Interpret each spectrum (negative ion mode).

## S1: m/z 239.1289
167.144 15 C11H19O-
195.139 10 C12H19O2-
202.079 4
211.134 5 C12H19O3-
239.129 100 C13H19O4- (precursor)
Annotation: Ion C13H19O4-, likely [M-H]- of C13H20O4; structure open. Estimated probability 0.93.

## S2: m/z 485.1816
202.079 17
351.197 12 C23H27O3-
395.186 10 C24H27O5-
439.176 100 C25H27O7-
485.181 87 C26H29O9- (precursor)
Annotation: Composition C26H29O9-; not identified further. Estimated probability 1.00.

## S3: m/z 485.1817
53.910 3
202.079 20
295.171 6 C20H23O2-
339.159 8 C21H23O4-
351.196 14 C23H27O3-
395.186 12 C24H27O5-
439.176 100 C25H27O7-
440.180 4
485.181 77 C26H29O9- (precursor)
Annotation: Composition C26H29O9-; not identified further. Estimated probability 1.00.

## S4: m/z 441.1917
113.025 9 C5H5O3-
123.045 9 C7H7O2-
202.079 8
355.192 7 C22H27O4-
397.202 100 C24H29O5-
398.205 3
Annotation: Composition C25H29O7-; not identified further. Estimated probability 1.00.

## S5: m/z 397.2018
113.024 1 C5H5O3-
123.045 1 C7H7O2-
151.077 1 C9H11O2-
167.072 1 C9H11O3-
180.079 1
202.079 3
259.134 1 C16H19O3-
311.202 1 C21H27O2-
339.160 1 C21H23O4-
353.214 3
355.191 8 C22H27O4-
397.202 100 C24H29O5- (precursor)
Annotation: Ion C24H29O5-, likely [M-H]- of C24H30O5; structure open. Estimated probability 0.97.

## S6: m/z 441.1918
202.079 5
341.175 6 C21H25O4-
353.212 11 C23H29O3-
441.192 100 C25H29O7- (precursor)
Annotation: Composition C25H29O7-; not identified further. Estimated probability 0.99.

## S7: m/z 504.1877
61.988 100
63.993 2
202.079 9
355.192 2
397.202 43 C24H29O5-
441.192 9
Annotation: The ion is best explained as C25H30NO10-.

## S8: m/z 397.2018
113.024 1 C5H5O3-
123.045 1 C7H7O2-
167.072 1 C9H11O3-
180.079 1
202.079 2
259.133 1 C16H19O3-
311.201 1 C21H27O2-
339.159 1
353.213 3 C23H29O3-
355.191 8 C22H27O4-
397.202 100 C24H29O5- (precursor)
Annotation: Composition C24H29O5-; not identified further. Estimated probability 1.00.
